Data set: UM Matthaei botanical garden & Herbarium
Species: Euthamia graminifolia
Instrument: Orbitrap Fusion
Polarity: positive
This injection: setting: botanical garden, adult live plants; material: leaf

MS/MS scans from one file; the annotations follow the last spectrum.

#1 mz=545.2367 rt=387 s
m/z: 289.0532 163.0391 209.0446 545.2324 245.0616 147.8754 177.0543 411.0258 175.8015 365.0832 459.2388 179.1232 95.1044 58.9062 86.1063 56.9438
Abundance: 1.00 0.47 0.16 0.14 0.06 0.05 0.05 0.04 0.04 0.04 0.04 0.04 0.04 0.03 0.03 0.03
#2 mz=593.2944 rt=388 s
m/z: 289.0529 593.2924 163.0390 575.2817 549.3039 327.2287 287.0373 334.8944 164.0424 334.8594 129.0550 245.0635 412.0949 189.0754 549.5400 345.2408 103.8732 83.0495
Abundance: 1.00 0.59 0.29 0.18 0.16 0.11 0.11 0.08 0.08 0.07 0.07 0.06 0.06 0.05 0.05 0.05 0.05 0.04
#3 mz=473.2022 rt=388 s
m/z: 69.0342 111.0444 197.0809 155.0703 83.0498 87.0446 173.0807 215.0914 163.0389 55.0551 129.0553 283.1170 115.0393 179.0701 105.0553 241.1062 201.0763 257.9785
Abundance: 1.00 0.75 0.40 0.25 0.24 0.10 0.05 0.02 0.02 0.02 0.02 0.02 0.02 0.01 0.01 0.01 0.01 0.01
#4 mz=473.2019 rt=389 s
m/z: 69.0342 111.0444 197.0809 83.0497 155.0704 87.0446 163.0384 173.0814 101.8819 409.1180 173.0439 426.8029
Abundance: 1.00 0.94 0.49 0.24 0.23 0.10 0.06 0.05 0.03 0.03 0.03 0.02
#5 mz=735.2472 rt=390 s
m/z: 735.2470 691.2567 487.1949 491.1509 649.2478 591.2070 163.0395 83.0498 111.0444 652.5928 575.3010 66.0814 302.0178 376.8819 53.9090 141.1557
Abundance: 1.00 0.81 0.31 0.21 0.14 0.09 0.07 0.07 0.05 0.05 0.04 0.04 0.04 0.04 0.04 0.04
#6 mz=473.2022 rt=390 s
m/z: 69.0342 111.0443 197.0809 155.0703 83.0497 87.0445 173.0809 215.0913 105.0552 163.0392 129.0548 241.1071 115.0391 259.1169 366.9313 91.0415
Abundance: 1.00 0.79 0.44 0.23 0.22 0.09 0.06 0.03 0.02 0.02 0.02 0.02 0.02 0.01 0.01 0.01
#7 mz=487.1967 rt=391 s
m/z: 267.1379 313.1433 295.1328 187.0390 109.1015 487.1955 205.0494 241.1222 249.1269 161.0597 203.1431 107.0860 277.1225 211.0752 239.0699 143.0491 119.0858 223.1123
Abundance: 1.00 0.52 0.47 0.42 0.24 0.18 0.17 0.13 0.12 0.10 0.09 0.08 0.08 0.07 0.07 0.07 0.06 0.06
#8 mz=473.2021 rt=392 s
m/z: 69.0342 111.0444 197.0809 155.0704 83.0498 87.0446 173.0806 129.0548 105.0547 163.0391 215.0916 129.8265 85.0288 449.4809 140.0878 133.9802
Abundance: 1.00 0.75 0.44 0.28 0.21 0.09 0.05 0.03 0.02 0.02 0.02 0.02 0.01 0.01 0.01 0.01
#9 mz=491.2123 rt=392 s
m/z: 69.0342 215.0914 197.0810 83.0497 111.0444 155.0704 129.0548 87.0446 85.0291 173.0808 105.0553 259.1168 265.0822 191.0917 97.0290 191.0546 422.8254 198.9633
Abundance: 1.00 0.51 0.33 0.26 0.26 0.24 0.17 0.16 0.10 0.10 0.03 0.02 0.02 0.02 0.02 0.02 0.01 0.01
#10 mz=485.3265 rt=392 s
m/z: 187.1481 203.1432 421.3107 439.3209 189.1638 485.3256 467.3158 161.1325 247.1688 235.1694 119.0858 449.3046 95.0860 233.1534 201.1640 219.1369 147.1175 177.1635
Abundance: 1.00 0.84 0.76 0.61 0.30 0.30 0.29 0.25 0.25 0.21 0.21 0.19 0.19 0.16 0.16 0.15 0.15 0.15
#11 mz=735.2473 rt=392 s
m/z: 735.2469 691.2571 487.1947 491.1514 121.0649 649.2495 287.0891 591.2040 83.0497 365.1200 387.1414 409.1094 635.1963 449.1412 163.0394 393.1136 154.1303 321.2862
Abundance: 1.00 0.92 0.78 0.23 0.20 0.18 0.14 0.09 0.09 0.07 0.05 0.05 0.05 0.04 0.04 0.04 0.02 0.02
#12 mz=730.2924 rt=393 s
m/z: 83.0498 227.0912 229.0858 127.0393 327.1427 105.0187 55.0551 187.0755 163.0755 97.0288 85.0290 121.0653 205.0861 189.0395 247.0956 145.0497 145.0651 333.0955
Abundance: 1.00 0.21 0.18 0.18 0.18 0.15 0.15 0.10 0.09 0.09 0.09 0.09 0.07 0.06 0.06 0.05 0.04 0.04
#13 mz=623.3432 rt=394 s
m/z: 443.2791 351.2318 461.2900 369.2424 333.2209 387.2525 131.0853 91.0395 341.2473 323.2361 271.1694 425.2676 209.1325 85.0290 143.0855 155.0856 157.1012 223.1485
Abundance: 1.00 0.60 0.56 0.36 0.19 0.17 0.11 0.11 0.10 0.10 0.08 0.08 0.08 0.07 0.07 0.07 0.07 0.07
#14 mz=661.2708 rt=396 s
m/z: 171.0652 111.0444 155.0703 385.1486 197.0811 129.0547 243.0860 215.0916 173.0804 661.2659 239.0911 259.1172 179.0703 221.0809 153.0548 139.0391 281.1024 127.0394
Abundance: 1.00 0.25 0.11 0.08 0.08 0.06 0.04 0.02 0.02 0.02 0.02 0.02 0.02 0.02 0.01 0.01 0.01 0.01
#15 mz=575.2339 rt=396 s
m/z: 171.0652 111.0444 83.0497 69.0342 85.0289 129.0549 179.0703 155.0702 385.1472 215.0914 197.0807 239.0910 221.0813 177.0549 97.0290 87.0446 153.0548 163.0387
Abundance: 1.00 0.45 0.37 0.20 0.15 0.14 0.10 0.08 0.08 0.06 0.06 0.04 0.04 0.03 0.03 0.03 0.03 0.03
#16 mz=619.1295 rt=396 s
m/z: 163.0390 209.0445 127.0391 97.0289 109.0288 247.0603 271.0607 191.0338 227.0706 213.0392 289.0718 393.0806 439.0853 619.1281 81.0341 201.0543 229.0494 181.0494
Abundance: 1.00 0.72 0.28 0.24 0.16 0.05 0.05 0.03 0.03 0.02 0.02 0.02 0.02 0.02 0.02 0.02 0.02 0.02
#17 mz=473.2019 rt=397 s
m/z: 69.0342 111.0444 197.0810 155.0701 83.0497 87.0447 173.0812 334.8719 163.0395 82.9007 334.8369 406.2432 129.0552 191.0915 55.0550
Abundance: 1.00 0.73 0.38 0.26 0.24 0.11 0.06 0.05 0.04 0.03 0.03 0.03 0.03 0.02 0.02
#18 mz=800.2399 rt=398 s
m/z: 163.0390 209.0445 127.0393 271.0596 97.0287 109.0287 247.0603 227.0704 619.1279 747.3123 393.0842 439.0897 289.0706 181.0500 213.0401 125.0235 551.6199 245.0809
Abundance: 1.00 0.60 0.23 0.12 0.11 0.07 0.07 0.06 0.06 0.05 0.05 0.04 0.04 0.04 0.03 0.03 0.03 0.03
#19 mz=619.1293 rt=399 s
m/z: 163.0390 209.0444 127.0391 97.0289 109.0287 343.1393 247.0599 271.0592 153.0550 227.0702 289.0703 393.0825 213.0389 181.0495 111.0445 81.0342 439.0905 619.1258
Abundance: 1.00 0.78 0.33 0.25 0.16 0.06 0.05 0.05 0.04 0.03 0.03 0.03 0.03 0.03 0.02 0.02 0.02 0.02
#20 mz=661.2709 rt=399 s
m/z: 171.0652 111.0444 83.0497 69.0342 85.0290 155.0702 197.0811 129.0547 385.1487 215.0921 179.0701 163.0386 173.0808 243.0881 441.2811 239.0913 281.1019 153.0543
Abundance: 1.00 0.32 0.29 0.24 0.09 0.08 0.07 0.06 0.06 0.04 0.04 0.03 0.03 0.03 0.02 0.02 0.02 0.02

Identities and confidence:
1 (545.2367): No annotation.
2 (593.2944): Likely formula C29H46O11 ([M+Na]+, ion C29H46NaO11+). Likely class: Prenol lipids. Confidence 0.92.
Peaks:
- 83.0495 C5H7O+
- 129.0550 C6H9O3+
- 189.0754 C8H13O5+
- 245.0635 C8H14NaO7+
- 287.0373 C9H12NaO9+
- 289.0529 C9H14NaO9+
- 327.2287 C20H32NaO2+
- 345.2408 C20H34NaO3+
- 549.3039 C28H46NaO9+
- 575.2817 C29H44NaO10+
- 593.2924 C29H46NaO11+ precursor
3 (473.2022): Composition C22H33O11+; not identified further. This ion alone may not settle the call. Confidence 0.97.
Peaks:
- 69.0342 C4H5O+
- 83.0498 C5H7O+
- 87.0446 C4H7O2+
- 111.0444 C6H7O2+
- 155.0703 C8H11O3+
- 173.0807 C8H13O4+
- 197.0809 C10H13O4+
4 (473.2019): Composition C22H33O11+; not identified further. This ion alone may not settle the call.
Peaks:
- 69.0342 C4H5O+
- 83.0497 C5H7O+
- 87.0446 C4H7O2+
- 111.0444 C6H7O2+
- 155.0704 C8H11O3+
- 173.0814 C8H13O4+
- 197.0809 C10H13O4+
5 (735.2472): Likely formula C33H44O17 ([M+Na]+, ion C33H44NaO17+). Confidence 0.96.
Peaks:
- 83.0498 C5H7O+
- 111.0444 C6H7O2+
- 487.1949 C24H32NaO9+
- 649.2478 C30H42NaO14+
- 691.2567 C32H44NaO15+
- 735.2470 C33H44NaO17+ precursor
6 (473.2022): Composition C22H33O11+; not identified further. This ion alone may not settle the call. Confidence 0.96.
Peaks:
- 69.0342 C4H5O+
- 83.0497 C5H7O+
- 87.0445 C4H7O2+
- 111.0443 C6H7O2+
- 155.0703 C8H11O3+
- 173.0809 C8H13O4+
- 197.0809 C10H13O4+
7 (487.1967): Best ion formula, uncertain: C26H31O9+. This ion alone may not settle the call.
Peaks:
- 107.0860 C8H11+
- 109.1015 C8H13+
- 119.0858 C9H11+
- 143.0491 C10H7O+
- 161.0597 C10H9O2+
- 187.0390 C11H7O3+
- 203.1431 C14H19O+
- 205.0494 C11H9O4+
- 211.0752 C14H11O2+
- 223.1123 C16H15O+
- 239.0699 C15H11O3+
- 241.1222 C16H17O2+
- 249.1269 C18H17O+
- 267.1379 C18H19O2+
- 277.1225 C19H17O2+
- 295.1328 C19H19O3+
- 313.1433 C19H21O4+
- 487.1955 C26H31O9+ precursor
8 (473.2021): Composition C22H33O11+; not identified further. This ion alone may not settle the call. Confidence 0.95.
Peaks:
- 69.0342 C4H5O+
- 83.0498 C5H7O+
- 87.0446 C4H7O2+
- 111.0444 C6H7O2+
- 155.0704 C8H11O3+
- 173.0806 C8H13O4+
- 197.0809 C10H13O4+
9 (491.2123): Composition C22H35O12+; not identified further.
Peaks:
- 69.0342 C4H5O+
- 83.0497 C5H7O+
- 85.0291 C4H5O2+
- 87.0446 C4H7O2+
- 111.0444 C6H7O2+
- 129.0548 C6H9O3+
- 155.0704 C8H11O3+
- 173.0808 C8H13O4+
- 197.0810 C10H13O4+
- 215.0914 C10H15O5+
10 (485.3265): Composition C30H45O5+; not identified further. Likely class: Prenol lipids. Confidence 1.00.
Peaks:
- 95.0860 C7H11+
- 119.0858 C9H11+
- 147.1175 C11H15+
- 161.1325 C12H17+
- 177.1635 C13H21+
- 187.1481 C14H19+
- 189.1638 C14H21+
- 201.1640 C15H21+
- 203.1432 C14H19O+
- 233.1534 C15H21O2+
- 235.1694 C15H23O2+
- 247.1688 C16H23O2+
- 421.3107 C29H41O2+
- 439.3209 C29H43O3+
- 449.3046 C30H41O3+
- 467.3158 C30H43O4+
- 485.3256 C30H45O5+ precursor
11 (735.2473): Likely formula C33H44O17 ([M+Na]+, ion C33H44NaO17+).
Peaks:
- 83.0497 C5H7O+
- 121.0649 C8H9O+
- 287.0891 C14H16NaO5+
- 365.1200 C16H22NaO8+
- 387.1414 C19H24NaO7+
- 393.1136 C26H17O4+
- 449.1412 C20H26NaO10+
- 487.1947 C24H32NaO9+
- 491.1514 C22H28NaO11+
- 591.2040 C27H36NaO13+
- 691.2571 C32H44NaO15+
- 735.2469 C33H44NaO17+ precursor
12 (730.2924): Likely formula C33H44O17 ([M+NH4]+, ion C33H48NO17+).
Peaks:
- 55.0551 C4H7+
- 83.0498 C5H7O+
- 85.0290 C4H5O2+
- 97.0288 C5H5O2+
- 105.0187 C3H5O4+
- 121.0653 C8H9O+
- 127.0393 C6H7O3+
- 145.0497 C6H9O4+
- 145.0651 C10H9O+
- 163.0755 C10H11O2+
- 187.0755 C12H11O2+
- 189.0395 C7H9O6+
- 205.0861 C12H13O3+
- 227.0912 C11H15O5+
- 229.0858 C14H13O3+
13 (623.3432): Composition C33H51O11+; not identified further.
Peaks:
- 85.0290 C4H5O2+
- 91.0395 C3H7O3+
- 131.0853 C10H11+
- 143.0855 C11H11+
- 155.0856 C12H11+
- 157.1012 C12H13+
- 209.1325 C16H17+
- 223.1485 C17H19+
- 271.1694 C18H23O2+
- 333.2209 C24H29O+
- 341.2473 C23H33O2+
- 351.2318 C24H31O2+
- 369.2424 C24H33O3+
- 387.2525 C24H35O4+
- 443.2791 C27H39O5+
- 461.2900 C27H41O6+
14 (661.2708): Ion C30H45O16+; neutral C30H44O16, RDBE 9; structure open.
Peaks:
- 111.0444 C6H7O2+
- 129.0547 C6H9O3+
- 155.0703 C8H11O3+
- 171.0652 C8H11O4+
- 197.0811 C10H13O4+
- 385.1486 C18H25O9+
- 661.2659 C30H45O16+ precursor
15 (575.2339): Ion C26H39O14+; neutral C26H38O14, RDBE 8; structure open.
Peaks:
- 69.0342 C4H5O+
- 83.0497 C5H7O+
- 85.0289 C4H5O2+
- 111.0444 C6H7O2+
- 129.0549 C6H9O3+
- 155.0702 C8H11O3+
- 171.0652 C8H11O4+
- 179.0703 C10H11O3+
- 197.0807 C10H13O4+
- 215.0914 C10H15O5+
- 239.0910 C12H15O5+
16 (619.1295): Best ion formula, uncertain: C28H27O16+. Confidence 0.89.
Peaks:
- 97.0289 C5H5O2+
- 109.0288 C6H5O2+
- 127.0391 C6H7O3+
- 209.0445 C10H9O5+
- 247.0603 C13H11O5+
- 271.0607 C15H11O5+
- 619.1281 C28H27O16+ precursor
17 (473.2019): Composition C22H33O11+; not identified further. This ion alone may not settle the call. Confidence 0.92.
Peaks:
- 69.0342 C4H5O+
- 83.0497 C5H7O+
- 87.0447 C4H7O2+
- 111.0444 C6H7O2+
- 155.0701 C8H11O3+
- 173.0812 C8H13O4+
- 197.0810 C10H13O4+
18 (800.2399): Likely formula C38H38O18 ([M+NH4]+, ion C38H42NO18+).
Peaks:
- 97.0287 C5H5O2+
- 109.0287 C6H5O2+
- 127.0393 C6H7O3+
- 209.0445 C10H9O5+
- 227.0704 C14H11O3+
- 247.0603 C13H11O5+
- 271.0596 C15H11O5+
- 289.0706 C15H13O6+
19 (619.1293): Likely formula C28H26O16 ([M+H]+, ion C28H27O16+).
Peaks:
- 97.0289 C5H5O2+
- 109.0287 C6H5O2+
- 127.0391 C6H7O3+
- 209.0444 C10H9O5+
- 247.0599 C13H11O5+
- 619.1258 C28H27O16+ precursor
20 (661.2709): Ion C30H45O16+; neutral C30H44O16, RDBE 9; structure open.
Peaks:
- 69.0342 C4H5O+
- 83.0497 C5H7O+
- 85.0290 C4H5O2+
- 111.0444 C6H7O2+
- 129.0547 C6H9O3+
- 155.0702 C8H11O3+
- 171.0652 C8H11O4+
- 197.0811 C10H13O4+
- 385.1487 C18H25O9+
